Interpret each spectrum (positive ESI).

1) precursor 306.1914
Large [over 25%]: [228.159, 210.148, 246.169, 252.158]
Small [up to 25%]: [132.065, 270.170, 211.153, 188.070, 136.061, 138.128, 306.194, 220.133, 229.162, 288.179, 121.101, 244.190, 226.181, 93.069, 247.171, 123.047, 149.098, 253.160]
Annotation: Ion C14H28NO6+, likely [M+H]+ of C14H27NO6; structure open. Retention time: 160 s.
Assigned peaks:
m/z 93.069 C7H9+
m/z 121.101 C9H13+
m/z 132.065 C5H10NO3+
m/z 136.061 C4H10NO4+
m/z 138.128 C9H16N+
m/z 210.148 C12H20NO2+ loss of C2H8O4
m/z 220.133 C13H18NO2+ loss of CH10O4
m/z 226.181 C13H24NO2+ loss of CH4O4
m/z 228.159 C12H22NO3+ loss of C2H6O3
m/z 244.190 C13H26NO3+ loss of CH2O3
m/z 246.169 C12H24NO4+ loss of C2H4O2
m/z 252.158 C14H22NO3+ loss of 3 H2O
m/z 270.170 C14H24NO4+ loss of 2 H2O
m/z 288.179 C14H26NO5+ loss of H2O

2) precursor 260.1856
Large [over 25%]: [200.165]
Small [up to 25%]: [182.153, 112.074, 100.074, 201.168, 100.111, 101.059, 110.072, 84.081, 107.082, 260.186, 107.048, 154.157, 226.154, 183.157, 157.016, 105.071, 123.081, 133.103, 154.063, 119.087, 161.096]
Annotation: The ion is C13H26NO4+. Retention time: 187 s.
Assigned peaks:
m/z 84.081 C5H10N+
m/z 100.074 C5H10NO+
m/z 100.111 C6H14N+
m/z 101.059 C5H9O2+
m/z 105.071 C8H9+
m/z 107.048 C7H7O+
m/z 112.074 C6H10NO+
m/z 123.081 C8H11O+
m/z 154.157 C10H20N+
m/z 182.153 C11H20NO+ loss of C2H6O3
m/z 200.165 C11H22NO2+ loss of C2H4O2
m/z 260.186 precursor

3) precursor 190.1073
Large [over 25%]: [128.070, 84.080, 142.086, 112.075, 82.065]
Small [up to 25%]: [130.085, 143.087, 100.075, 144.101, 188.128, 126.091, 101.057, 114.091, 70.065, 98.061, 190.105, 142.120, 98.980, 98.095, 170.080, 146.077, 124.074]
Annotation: The ion is C8H16NO4+. Retention time: 17 s.
Assigned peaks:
m/z 70.065 C4H8N+
m/z 82.065 C5H8N+
m/z 84.080 C5H10N+
m/z 98.061 C5H8NO+ loss of C3H8O3
m/z 98.095 C6H12N+ loss of C2H4O4
m/z 100.075 C5H10NO+ loss of C3H6O3
m/z 112.075 C6H10NO+ loss of C2H6O3
m/z 114.091 C6H12NO+ loss of C2H4O3
m/z 124.074 C7H10NO+ loss of CH6O3
m/z 126.091 C7H12NO+ loss of CH2O2 + H2O
m/z 128.070 C6H10NO2+ loss of C2H6O2
m/z 130.085 C6H12NO2+ loss of C2H4O2
m/z 142.086 C7H12NO2+ loss of CH4O2
m/z 144.101 C7H14NO2+ loss of CH2O2
m/z 190.105 precursor

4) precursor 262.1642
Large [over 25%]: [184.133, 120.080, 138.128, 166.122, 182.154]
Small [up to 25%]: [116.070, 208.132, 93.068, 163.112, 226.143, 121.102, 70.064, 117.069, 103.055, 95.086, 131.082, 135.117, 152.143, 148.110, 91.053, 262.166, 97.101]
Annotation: Ion C12H24NO5+, likely [M+H]+ of C12H23NO5; structure open. Retention time: 156 s.
Assigned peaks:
m/z 70.064 C4H8N+
m/z 91.053 C7H7+
m/z 93.068 C7H9+
m/z 95.086 C7H11+
m/z 97.101 C7H13+
m/z 103.055 C8H7+
m/z 116.070 C5H10NO2+
m/z 117.069 C9H9+
m/z 120.080 C8H10N+
m/z 121.102 C9H13+
m/z 135.117 C10H15+
m/z 138.128 C9H16N+
m/z 148.110 C10H14N+
m/z 152.143 C10H18N+
m/z 163.112 C11H15O+ loss of CH9NO4
m/z 166.122 C10H16NO+ loss of C2H8O4
m/z 182.154 C11H20NO+ loss of CH4O4
m/z 184.133 C10H18NO2+ loss of C2H6O3
m/z 208.132 C12H18NO2+ loss of 3 H2O
m/z 226.143 C12H20NO3+ loss of 2 H2O
m/z 262.166 precursor

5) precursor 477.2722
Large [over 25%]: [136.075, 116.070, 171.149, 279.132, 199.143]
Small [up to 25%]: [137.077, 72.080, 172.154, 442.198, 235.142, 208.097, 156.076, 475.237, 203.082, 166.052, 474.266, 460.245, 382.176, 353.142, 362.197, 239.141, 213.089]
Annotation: Ion C24H37N4O6+, likely [M+H]+ of C24H36N4O6; structure open. Retention time: 175 s.
Assigned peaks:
m/z 72.080 C4H10N+
m/z 116.070 C5H10NO2+
m/z 136.075 C8H10NO+
m/z 156.076 C6H10N3O2+
m/z 171.149 C9H19N2O+
m/z 199.143 C10H19N2O2+
m/z 203.082 C11H11N2O2+
m/z 208.097 C11H14NO3+
Candidates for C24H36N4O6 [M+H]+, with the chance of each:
CC(C)C(N)C(=O)NC(C(=O)NC(Cc1ccc(O)cc1)C(=O)N1CCCC1C(=O)O)C(C)C (in silico), p=0.22
something else, p=0.78

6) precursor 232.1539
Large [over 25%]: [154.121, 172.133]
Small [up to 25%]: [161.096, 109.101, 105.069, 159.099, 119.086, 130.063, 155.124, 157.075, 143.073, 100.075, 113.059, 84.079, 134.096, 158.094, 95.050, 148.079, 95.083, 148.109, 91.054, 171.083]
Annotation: The ion is C11H22NO4+. Retention time: 155 s.
Assigned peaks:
m/z 84.079 C5H10N+
m/z 91.054 C7H7+
m/z 95.050 C6H7O+
m/z 100.075 C5H10NO+
m/z 105.069 C8H9+
m/z 109.101 C8H13+
m/z 113.059 C6H9O2+
m/z 119.086 C9H11+
m/z 134.096 C9H12N+ loss of C2H10O4
m/z 154.121 C9H16NO+ loss of C2H6O3
m/z 161.096 C11H13O+ loss of H9NO3
m/z 172.133 C9H18NO2+ loss of C2H4O2

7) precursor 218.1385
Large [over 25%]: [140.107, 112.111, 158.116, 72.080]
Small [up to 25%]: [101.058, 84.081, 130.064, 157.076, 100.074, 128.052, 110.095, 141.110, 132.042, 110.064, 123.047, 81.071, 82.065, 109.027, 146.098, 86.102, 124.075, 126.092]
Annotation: The ion is C10H20NO4+. Retention time: 27 s.
Assigned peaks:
m/z 72.080 C4H10N+
m/z 81.071 C6H9+
m/z 82.065 C5H8N+
m/z 84.081 C5H10N+
m/z 100.074 C5H10NO+
m/z 101.058 C5H9O2+
m/z 109.027 C6H5O2+
m/z 110.095 C7H12N+
m/z 112.111 C7H14N+
m/z 124.075 C7H10NO+ loss of C3H10O3
m/z 126.092 C7H12NO+ loss of C3H8O3
m/z 130.064 C9H8N+ loss of CH12O4
m/z 140.107 C8H14NO+ loss of C2H6O3
m/z 158.116 C8H16NO2+ loss of C2H4O2

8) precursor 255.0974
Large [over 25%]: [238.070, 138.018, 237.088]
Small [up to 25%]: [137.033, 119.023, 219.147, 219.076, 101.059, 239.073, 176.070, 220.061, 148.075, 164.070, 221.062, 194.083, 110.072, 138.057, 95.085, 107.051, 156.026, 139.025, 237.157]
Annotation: The ion is C11H15N2O5+. Retention time: 157 s.
Assigned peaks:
m/z 95.085 C7H11+
m/z 101.059 C5H9O2+
m/z 137.033 C6H5N2O2+
m/z 138.018 C6H4NO3+
m/z 138.057 C7H8NO2+
m/z 148.075 C9H10NO+
m/z 164.070 C9H10NO2+ loss of C2H5NO3
m/z 176.070 C10H10NO2+ loss of CH5NO3
m/z 194.083 C10H12NO3+ loss of CH3NO2
m/z 219.076 C11H11N2O3+ loss of 2 H2O
m/z 220.061 C11H10NO4+ loss of H2O + NH3
m/z 237.088 C11H13N2O4+ loss of H2O
m/z 238.070 C11H12NO5+ loss of NH3

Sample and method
Organism: Ceratotherium simum simum
Acquired on: maXis
Study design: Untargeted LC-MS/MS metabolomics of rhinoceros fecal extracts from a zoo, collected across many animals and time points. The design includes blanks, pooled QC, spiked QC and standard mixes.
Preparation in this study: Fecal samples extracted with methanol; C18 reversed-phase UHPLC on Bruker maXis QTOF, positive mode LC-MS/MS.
Material: feces
Method: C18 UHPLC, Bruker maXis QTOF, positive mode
Extract: methanol
Project: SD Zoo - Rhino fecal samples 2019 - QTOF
Tags: rhino, transition, fecal metabolome
